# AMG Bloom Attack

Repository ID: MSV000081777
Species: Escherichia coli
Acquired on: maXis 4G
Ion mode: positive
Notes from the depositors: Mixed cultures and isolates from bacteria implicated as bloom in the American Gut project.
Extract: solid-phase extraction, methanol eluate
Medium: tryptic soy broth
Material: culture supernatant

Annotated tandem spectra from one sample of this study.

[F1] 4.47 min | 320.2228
86.1040 1
95.0840 5
102.9667 1
103.0526 5
104.0493 2
115.0363 1
117.0572 1
120.0799 100 C8H10N+ phenylalanine immonium
121.0830 8
122.0891 1
131.0470 2
137.1378 1
149.0565 3
150.0620 2
155.1425 6 C10H19O+ (piece *C(=O)CCCCCCCCC)
156.1393 2
166.0868 94
167.0896 12
169.9604 1
193.0038 1
194.0504 1
212.9927 1
224.0053 1
228.1136 2
260.1354 1
268.8567 1
271.0919 1
272.2090 1
275.0826 1
280.9565 1
317.1093 1
ID: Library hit: Phe-C10:0; C19H29NO3; [M+H]+; CCCCCCCCCC(=O)NC(Cc1ccccc1)C(=O)O.

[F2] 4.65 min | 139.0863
96.0678 7
106.9362 7
108.0681 15 C6H8N2+•
109.0762 24 C6H9N2+
121.0750 71 C7H9N2+
122.0587 5 C7H8NO+
124.0308 8
134.0230 6
139.0854 100 precursor
ID: Composition C7H11N2O+; not identified further. May be an in-source fragment.

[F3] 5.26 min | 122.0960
79.0524 17
98.9431 8
105.0694 100 C8H9+
106.0729 5
122.0948 40 precursor
ID: Composition C8H12N+; not identified further. Likely class: Benzene and substituted derivatives.

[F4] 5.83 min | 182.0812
110.0720 10
112.0639 10
131.0013 8
138.0555 5 C7H8NO2+
152.9944 8
154.0498 9 C7H8NO3+
155.0139 12
155.1164 8
158.9727 7
164.0703 51 C9H10NO2+
165.0770 14 C9H11NO2+•
182.0816 100 precursor
ID: Likely formula C9H11NO3 ([M+H]+, ion C9H12NO3+).

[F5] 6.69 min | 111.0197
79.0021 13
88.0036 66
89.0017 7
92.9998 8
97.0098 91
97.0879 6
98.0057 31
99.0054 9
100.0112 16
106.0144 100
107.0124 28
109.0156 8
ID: Unknown.

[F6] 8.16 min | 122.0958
79.0505 2
103.0361 2
105.0315 3
105.0689 100 C8H9+
106.0745 6
122.0962 26 precursor
ID: Composition C8H12N+; not identified further.

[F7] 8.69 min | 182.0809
83.0095 4
111.0420 3
117.0577 3 C8H7N+•
134.0950 3
136.0708 3
138.0541 4 C7H8NO2+
138.0803 5
140.0696 6 C7H10NO2+
149.0464 3 C8H7NO2+•
153.1341 6
156.0436 5
156.0634 4
163.0559 4
164.0703 28 C9H10NO2+
168.0555 3
182.0803 100 precursor
ID: Likely formula C9H11NO3 ([M+H]+, ion C9H12NO3+).

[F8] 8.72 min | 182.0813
83.0585 5
121.0414 5
126.0909 4 C7H12NO+
138.0666 5 C8H10O2+•
139.0673 4
140.0708 20 C7H10NO2+
163.0615 10 C9H9NO2+•
164.0704 18 C9H10NO2+
176.9790 5
182.0794 100 precursor
ID: Likely formula C9H11NO3 ([M+H]+, ion C9H12NO3+).
Possible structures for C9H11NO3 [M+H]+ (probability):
  1-(3,5-dimethoxy-2-pyridinyl)ethanone, COc1cnc(C(C)=O)c(OC)c1 0.11
  not listed 0.89
